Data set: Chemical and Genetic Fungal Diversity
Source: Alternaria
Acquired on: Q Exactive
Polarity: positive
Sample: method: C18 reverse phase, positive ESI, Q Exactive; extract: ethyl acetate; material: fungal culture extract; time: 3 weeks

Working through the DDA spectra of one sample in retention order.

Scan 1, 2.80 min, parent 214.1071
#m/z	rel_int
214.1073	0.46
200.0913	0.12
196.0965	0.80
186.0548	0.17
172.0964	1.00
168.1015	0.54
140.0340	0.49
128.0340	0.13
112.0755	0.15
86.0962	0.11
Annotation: Ion C10H16NO4+, likely [M+H]+ of C10H15NO4; structure open. Estimated probability 0.92.
Peaks: 86.0962: C5H12N+; 112.0755: C6H10NO+; 128.0340: C5H6NO3+ (C5H10O lost); 140.0340: C6H6NO3+ (C4H10O lost); 168.1015: C9H14NO2+ (CH2O2 lost); 172.0964: C8H14NO3+ (C2H2O lost); 196.0965: C10H14NO3+ (H2O lost); 200.0913: C9H14NO4+ (CH2 lost); 214.1073: C10H16NO4+ precursor

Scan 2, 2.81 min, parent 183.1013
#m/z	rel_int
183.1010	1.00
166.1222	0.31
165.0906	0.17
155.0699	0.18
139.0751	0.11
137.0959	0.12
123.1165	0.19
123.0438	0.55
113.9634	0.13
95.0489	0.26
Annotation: Ion C10H15O3+, likely [M+H]+ of C10H14O3; structure open. Estimated probability 0.91.
Peaks: 95.0489: C6H7O+ (C4H8O2 lost); 123.0438: C7H7O2+ (C3H8O lost); 137.0959: C9H13O+ (CH2O2 lost); 139.0751: C8H11O2+ (C2H4O lost); 155.0699: C8H11O3+ (C2H4 lost); 165.0906: C10H13O2+ (H2O lost); 183.1010: C10H15O3+ precursor

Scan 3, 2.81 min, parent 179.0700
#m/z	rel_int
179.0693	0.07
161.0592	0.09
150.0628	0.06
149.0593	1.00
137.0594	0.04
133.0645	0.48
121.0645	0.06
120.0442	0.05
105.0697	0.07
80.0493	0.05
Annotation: Ion C10H11O3+, likely [M+H]+ of C10H10O3; structure open. Estimated probability 0.91.
Peaks: 105.0697: C8H9+ (C2H2O3 lost); 121.0645: C8H9O+ (C2H2O2 lost); 133.0645: C9H9O+ (CH2O2 lost); 137.0594: C8H9O2+ (C2H2O lost); 149.0593: C9H9O2+ (CH2O lost); 161.0592: C10H9O2+ (H2O lost); 179.0693: C10H11O3+ precursor

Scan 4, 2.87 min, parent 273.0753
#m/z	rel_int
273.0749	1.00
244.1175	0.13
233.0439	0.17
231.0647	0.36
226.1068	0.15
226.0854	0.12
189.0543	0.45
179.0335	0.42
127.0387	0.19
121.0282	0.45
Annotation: Ion C15H13O5+, likely [M+H]+ of C15H12O5; structure open. Estimated probability 0.96.
Peaks: 121.0282: C7H5O2+; 127.0387: C6H7O3+; 179.0335: C9H7O4+ (C6H6O lost); 189.0543: C11H9O3+ (C4H4O2 lost); 231.0647: C13H11O4+ (C2H2O lost); 233.0439: C12H9O5+ (C3H4 lost); 273.0749: C15H13O5+ precursor

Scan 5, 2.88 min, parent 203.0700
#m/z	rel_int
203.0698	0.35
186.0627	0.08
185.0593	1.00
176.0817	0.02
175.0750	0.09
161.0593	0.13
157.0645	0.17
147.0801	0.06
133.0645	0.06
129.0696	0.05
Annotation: Composition C12H11O3+; not identified further. Estimated probability 1.00.
Peaks: 129.0696: C10H9+ (C2H2O3 lost); 133.0645: C9H9O+ (C3H2O2 lost); 147.0801: C10H11O+ (C2O2 lost); 157.0645: C11H9O+ (CH2O2 lost); 161.0593: C10H9O2+ (C2H2O lost); 175.0750: C11H11O2+ (CO lost); 185.0593: C12H9O2+ (H2O lost); 203.0698: C12H11O3+ precursor

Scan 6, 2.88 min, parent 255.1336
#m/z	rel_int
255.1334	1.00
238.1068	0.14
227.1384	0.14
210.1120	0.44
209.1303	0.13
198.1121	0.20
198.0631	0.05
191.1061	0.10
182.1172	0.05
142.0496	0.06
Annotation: Composition C12H19N2O4+; not identified further. Estimated probability 0.93.
Peaks: 142.0496: C6H8NO3+; 182.1172: C10H16NO2+ (C2H3NO2 lost); 198.0631: C8H10N2O4+•; 198.1121: C10H16NO3+ (C2H3NO lost); 210.1120: C11H16NO3+ (CH3NO lost); 227.1384: C11H19N2O3+ (CO lost); 238.1068: C12H16NO4+ (NH3 lost); 255.1334: C12H19N2O4+ precursor

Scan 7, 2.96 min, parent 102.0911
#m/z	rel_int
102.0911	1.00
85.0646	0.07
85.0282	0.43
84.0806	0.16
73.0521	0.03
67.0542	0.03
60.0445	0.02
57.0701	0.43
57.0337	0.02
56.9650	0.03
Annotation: Composition C5H12NO+; not identified further. Estimated probability 1.00.
Peaks: 57.0337: C3H5O+ (C2H7N lost); 57.0701: C4H9+ (CH3NO lost); 60.0445: C2H6NO+ (C3H6 lost); 67.0542: C5H7+ (H2O + NH3 lost); 84.0806: C5H10N+ (H2O lost); 85.0646: C5H9O+ (NH3 lost); 102.0911: C5H12NO+ precursor

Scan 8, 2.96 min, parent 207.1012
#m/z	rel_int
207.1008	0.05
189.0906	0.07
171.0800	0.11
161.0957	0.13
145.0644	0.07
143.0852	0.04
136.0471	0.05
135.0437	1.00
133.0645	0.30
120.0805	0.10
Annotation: Composition C12H15O3+; not identified further. Estimated probability 1.00.
Peaks: 133.0645: C9H9O+ (C3H6O2 lost); 135.0437: C8H7O2+ (C4H8O lost); 143.0852: C11H11+ (CH2O2 + H2O lost); 145.0644: C10H9O+ (C2H6O2 lost); 161.0957: C11H13O+ (CH2O2 lost); 171.0800: C12H11O+ (2 H2O lost); 189.0906: C12H13O2+ (H2O lost); 207.1008: C12H15O3+ precursor

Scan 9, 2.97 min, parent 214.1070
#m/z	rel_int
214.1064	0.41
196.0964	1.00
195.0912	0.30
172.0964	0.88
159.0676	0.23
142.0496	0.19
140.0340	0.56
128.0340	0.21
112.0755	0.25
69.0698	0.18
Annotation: Ion C10H16NO4+, likely [M+H]+ of C10H15NO4; structure open. Estimated probability 0.92.
Peaks: 69.0698: C5H9+; 112.0755: C6H10NO+; 128.0340: C5H6NO3+ (C5H10O lost); 140.0340: C6H6NO3+ (C4H10O lost); 142.0496: C6H8NO3+ (C4H8O lost); 159.0676: C10H9NO+•; 172.0964: C8H14NO3+ (C2H2O lost); 196.0964: C10H14NO3+ (H2O lost); 214.1064: C10H16NO4+ precursor

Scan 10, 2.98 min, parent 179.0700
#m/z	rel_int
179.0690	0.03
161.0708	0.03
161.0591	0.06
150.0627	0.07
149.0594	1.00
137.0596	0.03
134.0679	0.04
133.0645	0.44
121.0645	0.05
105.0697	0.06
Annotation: Ion C10H11O3+, likely [M+H]+ of C10H10O3; structure open. Estimated probability 0.91.
Peaks: 105.0697: C8H9+ (C2H2O3 lost); 121.0645: C8H9O+ (C2H2O2 lost); 133.0645: C9H9O+ (CH2O2 lost); 149.0594: C9H9O2+ (CH2O lost); 161.0591: C10H9O2+ (H2O lost); 179.0690: C10H11O3+ precursor

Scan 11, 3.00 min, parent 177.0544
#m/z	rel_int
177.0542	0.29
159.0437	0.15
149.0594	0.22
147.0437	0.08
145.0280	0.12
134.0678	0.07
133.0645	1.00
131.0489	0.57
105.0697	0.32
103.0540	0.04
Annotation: Composition C10H9O3+; not identified further. Estimated probability 1.00.
Peaks: 103.0540: C8H7+ (C2H2O3 lost); 105.0697: C8H9+ (C2O3 lost); 131.0489: C9H7O+ (CH2O2 lost); 133.0645: C9H9O+ (CO2 lost); 145.0280: C9H5O2+ (CH4O lost); 147.0437: C9H7O2+ (CH2O lost); 149.0594: C9H9O2+ (CO lost); 159.0437: C10H7O2+ (H2O lost); 177.0542: C10H9O3+ precursor

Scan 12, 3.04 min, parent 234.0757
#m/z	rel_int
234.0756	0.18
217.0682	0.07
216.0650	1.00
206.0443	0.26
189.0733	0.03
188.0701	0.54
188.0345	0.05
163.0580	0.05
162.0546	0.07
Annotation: Ion C12H12NO4+, likely [M+H]+ of C12H11NO4; structure open. Estimated probability 0.97.
Peaks: 162.0546: C9H8NO2+ (C3H4O2 lost); 188.0345: C10H6NO3+ (C2H6O lost); 188.0701: C11H10NO2+ (CH2O2 lost); 206.0443: C10H8NO4+ (C2H4 lost); 216.0650: C12H10NO3+ (H2O lost); 234.0756: C12H12NO4+ precursor

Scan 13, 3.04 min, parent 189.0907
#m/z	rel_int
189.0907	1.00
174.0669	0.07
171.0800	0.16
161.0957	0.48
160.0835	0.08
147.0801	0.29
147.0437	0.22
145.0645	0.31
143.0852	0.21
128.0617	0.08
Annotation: Composition C12H13O2+; not identified further. Estimated probability 1.00.
Peaks: 128.0617: C10H8+•; 143.0852: C11H11+ (CH2O2 lost); 145.0645: C10H9O+ (C2H4O lost); 147.0437: C9H7O2+ (C3H6 lost); 147.0801: C10H11O+ (C2H2O lost); 161.0957: C11H13O+ (CO lost); 171.0800: C12H11O+ (H2O lost); 174.0669: C11H10O2+•; 189.0907: C12H13O2+ precursor

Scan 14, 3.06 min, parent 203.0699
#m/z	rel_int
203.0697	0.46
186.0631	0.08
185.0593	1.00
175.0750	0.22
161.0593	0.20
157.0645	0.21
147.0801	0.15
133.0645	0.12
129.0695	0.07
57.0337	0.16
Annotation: Composition C12H11O3+; not identified further. Estimated probability 1.00.
Peaks: 57.0337: C3H5O+; 129.0695: C10H9+ (C2H2O3 lost); 133.0645: C9H9O+ (C3H2O2 lost); 147.0801: C10H11O+ (C2O2 lost); 157.0645: C11H9O+ (CH2O2 lost); 161.0593: C10H9O2+ (C2H2O lost); 175.0750: C11H11O2+ (CO lost); 185.0593: C12H9O2+ (H2O lost); 203.0697: C12H11O3+ precursor

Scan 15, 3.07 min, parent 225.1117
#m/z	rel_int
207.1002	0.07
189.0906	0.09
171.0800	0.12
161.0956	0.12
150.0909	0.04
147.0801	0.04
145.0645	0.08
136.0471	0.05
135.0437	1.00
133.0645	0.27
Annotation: Ion C12H17O4+, likely [M+H]+ of C12H16O4; structure open. Estimated probability 0.99.
Ranked candidates for C12H16O4 [M+H]+: 1-(1,3-Dihydro-4-hydroxy-1-isobenzofuran, CC(O)C(O)CC1OCc2c(O)cccc21: 31%; Vaccinol L, CC(O)C(O)CCc1cccc(O)c1C=O: 12%; Xylarinol B, CC(O)C1CC(O)c2cccc(O)c2CO1: 6%; none of these: 51%
Peaks: 133.0645: C9H9O+ (C3H8O3 lost); 135.0437: C8H7O2+ (C4H10O2 lost); 145.0645: C10H9O+ (C2H8O3 lost); 147.0801: C10H11O+ (C2H6O3 lost); 161.0956: C11H13O+ (CH2O2 + H2O lost); 171.0800: C12H11O+ (3 H2O lost); 189.0906: C12H13O2+ (2 H2O lost); 207.1002: C12H15O3+ (H2O lost)

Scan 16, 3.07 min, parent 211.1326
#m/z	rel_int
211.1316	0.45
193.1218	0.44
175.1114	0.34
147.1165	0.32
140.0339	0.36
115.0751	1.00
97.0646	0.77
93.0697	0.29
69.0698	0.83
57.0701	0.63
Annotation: The ion is best explained as C12H19O3+.
Peaks: 57.0701: C4H9+; 69.0698: C5H9+; 93.0697: C7H9+; 97.0646: C6H9O+; 115.0751: C6H11O2+ (C6H8O lost); 147.1165: C11H15+ (CH2O2 + H2O lost); 175.1114: C12H15O+ (2 H2O lost); 193.1218: C12H17O2+ (H2O lost); 211.1316: C12H19O3+ precursor

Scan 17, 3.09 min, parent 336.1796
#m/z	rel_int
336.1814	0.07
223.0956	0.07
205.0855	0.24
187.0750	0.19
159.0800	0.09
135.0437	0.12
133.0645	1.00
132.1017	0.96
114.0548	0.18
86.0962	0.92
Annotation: Composition C18H26NO5+; not identified further. Likely class: Carboxylic acids and derivatives. Estimated probability 0.99.
Peaks: 86.0962: C5H12N+; 114.0548: C5H8NO2+; 132.1017: C6H14NO2+; 133.0645: C9H9O+; 135.0437: C8H7O2+; 159.0800: C11H11O+; 187.0750: C12H11O2+; 205.0855: C12H13O3+; 223.0956: C12H15O4+; 336.1814: C18H26NO5+ precursor

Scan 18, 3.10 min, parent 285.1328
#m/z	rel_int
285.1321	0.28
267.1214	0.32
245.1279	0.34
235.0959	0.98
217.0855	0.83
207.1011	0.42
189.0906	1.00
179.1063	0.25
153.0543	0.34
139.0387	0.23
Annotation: Level 4: C14H20O6 | [M+H]+.
Peaks: 139.0387: C7H7O3+; 153.0543: C8H9O3+; 179.1063: C11H15O2+; 189.0906: C12H13O2+ (C2H8O4 lost); 207.1011: C12H15O3+ (C2H6O3 lost); 217.0855: C13H13O3+ (CH8O3 lost); 235.0959: C13H15O4+ (CH6O2 lost); 267.1214: C14H19O5+ (H2O lost); 285.1321: C14H21O6+ precursor

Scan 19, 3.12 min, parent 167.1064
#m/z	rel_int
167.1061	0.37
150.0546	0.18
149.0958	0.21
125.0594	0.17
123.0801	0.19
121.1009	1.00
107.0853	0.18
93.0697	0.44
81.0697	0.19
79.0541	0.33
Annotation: Composition C10H15O2+; not identified further. Estimated probability 1.00.
Peaks: 79.0541: C6H7+ (C4H8O2 lost); 81.0697: C6H9+ (C4H6O2 lost); 93.0697: C7H9+ (C3H6O2 lost); 107.0853: C8H11+ (C2H4O2 lost); 123.0801: C8H11O+ (C2H4O lost); 125.0594: C7H9O2+ (C3H6 lost); 149.0958: C10H13O+ (H2O lost); 167.1061: C10H15O2+ precursor

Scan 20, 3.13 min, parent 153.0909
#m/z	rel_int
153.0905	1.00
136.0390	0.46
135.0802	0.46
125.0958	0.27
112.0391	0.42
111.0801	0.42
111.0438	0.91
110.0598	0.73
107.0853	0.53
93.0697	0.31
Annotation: Composition C9H13O2+; not identified further. Estimated probability 1.00.
Peaks: 93.0697: C7H9+ (C2H4O2 lost); 107.0853: C8H11+ (CH2O2 lost); 111.0438: C6H7O2+ (C3H6 lost); 111.0801: C7H11O+ (C2H2O lost); 125.0958: C8H13O+ (CO lost); 135.0802: C9H11O+ (H2O lost); 153.0905: C9H13O2+ precursor

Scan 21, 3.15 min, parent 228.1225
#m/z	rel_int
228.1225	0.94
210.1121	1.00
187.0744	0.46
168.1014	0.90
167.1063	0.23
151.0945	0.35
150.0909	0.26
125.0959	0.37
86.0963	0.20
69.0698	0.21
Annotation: Composition C11H18NO4+; not identified further. Estimated probability 0.98.
Peaks: 69.0698: C5H9+; 86.0963: C5H12N+; 125.0959: C8H13O+; 150.0909: C9H12NO+ (C2H6O3 lost); 167.1063: C10H15O2+ (CH3NO2 lost); 168.1014: C9H14NO2+ (C2H4O2 lost); 210.1121: C11H16NO3+ (H2O lost); 228.1225: C11H18NO4+ precursor

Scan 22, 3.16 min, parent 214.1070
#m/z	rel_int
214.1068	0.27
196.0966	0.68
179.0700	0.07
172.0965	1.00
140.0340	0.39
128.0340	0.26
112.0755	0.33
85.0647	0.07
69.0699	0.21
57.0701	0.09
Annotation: Ion C10H16NO4+, likely [M+H]+ of C10H15NO4; structure open. Estimated probability 0.94.
Peaks: 57.0701: C4H9+; 69.0699: C5H9+; 85.0647: C5H9O+; 112.0755: C6H10NO+; 128.0340: C5H6NO3+ (C5H10O lost); 140.0340: C6H6NO3+ (C4H10O lost); 172.0965: C8H14NO3+ (C2H2O lost); 179.0700: C10H11O3+ (H2O + NH3 lost); 196.0966: C10H14NO3+ (H2O lost); 214.1068: C10H16NO4+ precursor

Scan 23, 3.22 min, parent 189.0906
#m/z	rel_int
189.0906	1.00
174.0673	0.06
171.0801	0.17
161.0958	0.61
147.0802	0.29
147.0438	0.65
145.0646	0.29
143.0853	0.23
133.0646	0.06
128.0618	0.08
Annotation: Composition C12H13O2+; not identified further. Estimated probability 1.00.
Peaks: 128.0618: C10H8+•; 133.0646: C9H9O+ (C3H4O lost); 143.0853: C11H11+ (CH2O2 lost); 145.0646: C10H9O+ (C2H4O lost); 147.0438: C9H7O2+ (C3H6 lost); 147.0802: C10H11O+ (C2H2O lost); 161.0958: C11H13O+ (CO lost); 171.0801: C12H11O+ (H2O lost); 189.0906: C12H13O2+ precursor

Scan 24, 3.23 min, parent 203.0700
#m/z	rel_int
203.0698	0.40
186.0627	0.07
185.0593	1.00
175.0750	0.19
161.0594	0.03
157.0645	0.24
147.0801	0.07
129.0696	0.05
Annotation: Composition C12H11O3+; not identified further. Possibly formed in the source. Estimated probability 1.00.
Peaks: 129.0696: C10H9+ (C2H2O3 lost); 147.0801: C10H11O+ (C2O2 lost); 157.0645: C11H9O+ (CH2O2 lost); 175.0750: C11H11O2+ (CO lost); 185.0593: C12H9O2+ (H2O lost); 203.0698: C12H11O3+ precursor

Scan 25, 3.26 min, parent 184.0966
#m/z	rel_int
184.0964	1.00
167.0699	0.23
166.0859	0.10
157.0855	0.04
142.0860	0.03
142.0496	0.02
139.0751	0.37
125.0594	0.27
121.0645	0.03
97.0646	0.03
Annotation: Composition C9H14NO3+; not identified further. Estimated probability 1.00.
Peaks: 97.0646: C6H9O+ (C3H5NO2 lost); 121.0645: C8H9O+ (CH5NO2 lost); 125.0594: C7H9O2+ (C2H5NO lost); 139.0751: C8H11O2+ (CH3NO lost); 142.0496: C6H8NO3+ (C3H6 lost); 142.0860: C7H12NO2+ (C2H2O lost); 157.0855: C8H13O3+ (HCN lost); 166.0859: C9H12NO2+ (H2O lost); 167.0699: C9H11O3+ (NH3 lost); 184.0964: C9H14NO3+ precursor

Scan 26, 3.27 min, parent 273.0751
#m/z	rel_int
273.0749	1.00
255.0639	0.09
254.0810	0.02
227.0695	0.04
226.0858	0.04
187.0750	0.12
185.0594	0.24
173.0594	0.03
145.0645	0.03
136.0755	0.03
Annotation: Composition C15H13O5+; not identified further. Estimated probability 0.99.
Peaks: 145.0645: C10H9O+; 173.0594: C11H9O2+; 185.0594: C12H9O2+ (C3H4O3 lost); 187.0750: C12H11O2+ (C3H2O3 lost); 227.0695: C14H11O3+ (CH2O2 lost); 255.0639: C15H11O4+ (H2O lost); 273.0749: C15H13O5+ precursor

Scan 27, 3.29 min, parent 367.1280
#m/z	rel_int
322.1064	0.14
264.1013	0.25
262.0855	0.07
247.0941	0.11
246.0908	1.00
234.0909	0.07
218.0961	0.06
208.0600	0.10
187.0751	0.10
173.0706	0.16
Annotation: Ion C20H19N2O5+, likely [M+H]+ of C20H18N2O5; structure open. Estimated probability 0.93.
Peaks: 173.0706: C10H9N2O+; 187.0751: C12H11O2+; 208.0600: C10H10NO4+; 218.0961: C16H12N+; 234.0909: C16H12NO+; 246.0908: C17H12NO+; 262.0855: C17H12NO2+; 264.1013: C17H14NO2+; 322.1064: C19H16NO4+ (CH3NO lost)

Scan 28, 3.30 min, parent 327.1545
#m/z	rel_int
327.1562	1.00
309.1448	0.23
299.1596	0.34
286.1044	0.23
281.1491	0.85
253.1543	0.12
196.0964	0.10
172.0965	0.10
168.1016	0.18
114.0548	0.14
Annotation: Composition C15H23N2O6+; not identified further. Estimated probability 1.00.
Peaks: 114.0548: C5H8NO2+; 168.1016: C9H14NO2+; 172.0965: C8H14NO3+; 196.0964: C10H14NO3+; 253.1543: C13H21N2O3+ (C2H2O3 lost); 281.1491: C14H21N2O4+ (CH2O2 lost); 299.1596: C14H23N2O5+ (CO lost); 309.1448: C15H21N2O5+ (H2O lost); 327.1562: C15H23N2O6+ precursor

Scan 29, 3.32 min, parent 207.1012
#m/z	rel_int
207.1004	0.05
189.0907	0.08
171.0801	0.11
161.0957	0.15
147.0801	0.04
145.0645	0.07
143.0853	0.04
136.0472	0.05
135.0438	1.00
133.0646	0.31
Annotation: Composition C12H15O3+; not identified further. Estimated probability 1.00.
Peaks: 133.0646: C9H9O+ (C3H6O2 lost); 135.0438: C8H7O2+ (C4H8O lost); 143.0853: C11H11+ (CH2O2 + H2O lost); 145.0645: C10H9O+ (C2H6O2 lost); 147.0801: C10H11O+ (C2H4O2 lost); 161.0957: C11H13O+ (CH2O2 lost); 171.0801: C12H11O+ (2 H2O lost); 189.0907: C12H13O2+ (H2O lost); 207.1004: C12H15O3+ precursor

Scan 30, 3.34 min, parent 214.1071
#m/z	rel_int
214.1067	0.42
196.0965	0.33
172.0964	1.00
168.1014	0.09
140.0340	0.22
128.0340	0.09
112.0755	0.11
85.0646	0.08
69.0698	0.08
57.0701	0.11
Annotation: Ion C10H16NO4+, likely [M+H]+ of C10H15NO4; structure open. Estimated probability 0.94.
Peaks: 57.0701: C4H9+; 69.0698: C5H9+; 85.0646: C5H9O+; 112.0755: C6H10NO+; 128.0340: C5H6NO3+ (C5H10O lost); 140.0340: C6H6NO3+ (C4H10O lost); 168.1014: C9H14NO2+ (CH2O2 lost); 172.0964: C8H14NO3+ (C2H2O lost); 196.0965: C10H14NO3+ (H2O lost); 214.1067: C10H16NO4+ precursor

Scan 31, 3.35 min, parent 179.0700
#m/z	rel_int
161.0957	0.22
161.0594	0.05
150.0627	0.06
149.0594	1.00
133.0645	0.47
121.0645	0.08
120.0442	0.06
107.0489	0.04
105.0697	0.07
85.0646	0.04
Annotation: Composition C10H11O3+; not identified further. Estimated probability 1.00.
Peaks: 105.0697: C8H9+ (C2H2O3 lost); 107.0489: C7H7O+ (C3H4O2 lost); 121.0645: C8H9O+ (C2H2O2 lost); 133.0645: C9H9O+ (CH2O2 lost); 149.0594: C9H9O2+ (CH2O lost); 161.0594: C10H9O2+ (H2O lost)

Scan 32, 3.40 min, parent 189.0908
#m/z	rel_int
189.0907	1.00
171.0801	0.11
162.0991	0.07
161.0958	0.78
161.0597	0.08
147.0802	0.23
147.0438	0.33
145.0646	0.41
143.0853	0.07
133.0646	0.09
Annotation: Composition C12H13O2+; not identified further. Estimated probability 1.00.
Peaks: 133.0646: C9H9O+ (C3H4O lost); 143.0853: C11H11+ (CH2O2 lost); 145.0646: C10H9O+ (C2H4O lost); 147.0438: C9H7O2+ (C3H6 lost); 147.0802: C10H11O+ (C2H2O lost); 161.0597: C10H9O2+ (C2H4 lost); 161.0958: C11H13O+ (CO lost); 171.0801: C12H11O+ (H2O lost); 189.0907: C12H13O2+ precursor

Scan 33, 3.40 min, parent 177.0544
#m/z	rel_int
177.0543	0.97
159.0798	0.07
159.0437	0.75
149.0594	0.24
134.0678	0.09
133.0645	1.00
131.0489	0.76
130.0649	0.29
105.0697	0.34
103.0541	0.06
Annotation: Composition C10H9O3+; not identified further. Estimated probability 1.00.
Peaks: 103.0541: C8H7+ (C2H2O3 lost); 105.0697: C8H9+ (C2O3 lost); 131.0489: C9H7O+ (CH2O2 lost); 133.0645: C9H9O+ (CO2 lost); 149.0594: C9H9O2+ (CO lost); 159.0437: C10H7O2+ (H2O lost); 177.0543: C10H9O3+ precursor

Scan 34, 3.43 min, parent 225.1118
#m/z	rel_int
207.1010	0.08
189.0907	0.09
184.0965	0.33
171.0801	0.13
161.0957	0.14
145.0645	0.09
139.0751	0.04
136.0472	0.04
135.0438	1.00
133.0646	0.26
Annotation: Ion C12H17O4+, likely [M+H]+ of C12H16O4; structure open. Estimated probability 0.95.
Peaks: 133.0646: C9H9O+ (C3H8O3 lost); 135.0438: C8H7O2+ (C4H10O2 lost); 139.0751: C8H11O2+ (C4H6O2 lost); 145.0645: C10H9O+ (C2H8O3 lost); 161.0957: C11H13O+ (CH2O2 + H2O lost); 171.0801: C12H11O+ (3 H2O lost); 189.0907: C12H13O2+ (2 H2O lost); 207.1010: C12H15O3+ (H2O lost)

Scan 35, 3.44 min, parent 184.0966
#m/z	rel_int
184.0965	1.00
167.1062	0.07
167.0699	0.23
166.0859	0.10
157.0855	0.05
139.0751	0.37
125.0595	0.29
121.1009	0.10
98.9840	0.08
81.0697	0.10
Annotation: Composition C9H14NO3+; not identified further. Estimated probability 1.00.
Peaks: 81.0697: C6H9+; 125.0595: C7H9O2+ (C2H5NO lost); 139.0751: C8H11O2+ (CH3NO lost); 157.0855: C8H13O3+ (HCN lost); 166.0859: C9H12NO2+ (H2O lost); 167.0699: C9H11O3+ (NH3 lost); 184.0965: C9H14NO3+ precursor

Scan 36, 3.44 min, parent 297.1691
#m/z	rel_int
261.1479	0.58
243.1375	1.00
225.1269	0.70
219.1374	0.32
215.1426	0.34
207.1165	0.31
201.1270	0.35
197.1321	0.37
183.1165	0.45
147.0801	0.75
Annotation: Composition C16H25O5+; not identified further. Estimated probability 1.00.
Peaks: 147.0801: C10H11O+; 183.1165: C14H15+; 197.1321: C15H17+; 201.1270: C14H17O+ (C2H8O4 lost); 207.1165: C16H15+ (H10O5 lost); 215.1426: C15H19O+ (CH6O4 lost); 219.1374: C14H19O2+ (C2H6O3 lost); 225.1269: C16H17O+ (H8O4 lost); 243.1375: C16H19O2+ (3 H2O lost); 261.1479: C16H21O3+ (2 H2O lost)

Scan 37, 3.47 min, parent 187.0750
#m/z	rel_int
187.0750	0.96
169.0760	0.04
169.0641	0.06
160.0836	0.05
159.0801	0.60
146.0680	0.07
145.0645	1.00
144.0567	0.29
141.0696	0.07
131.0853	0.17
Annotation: Composition C12H11O2+; not identified further. Estimated probability 1.00.
Peaks: 131.0853: C10H11+ (C2O2 lost); 141.0696: C11H9+ (CH2O2 lost); 144.0567: C10H8O+•; 145.0645: C10H9O+ (C2H2O lost); 159.0801: C11H11O+ (CO lost); 169.0641: C12H9O+ (H2O lost); 187.0750: C12H11O2+ precursor

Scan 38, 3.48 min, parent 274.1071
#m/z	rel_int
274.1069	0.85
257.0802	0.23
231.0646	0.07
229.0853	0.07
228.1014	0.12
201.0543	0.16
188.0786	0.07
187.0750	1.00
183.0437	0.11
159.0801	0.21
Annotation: Composition C15H16NO4+; not identified further. Estimated probability 0.99.
Peaks: 159.0801: C11H11O+; 183.0437: C12H7O2+ (C3H9NO2 lost); 187.0750: C12H11O2+ (C3H5NO2 lost); 201.0543: C12H9O3+ (C3H7NO lost); 228.1014: C14H14NO2+ (CH2O2 lost); 229.0853: C14H13O3+ (CH3NO lost); 231.0646: C13H11O4+ (C2H5N lost); 257.0802: C15H13O4+ (NH3 lost); 274.1069: C15H16NO4+ precursor
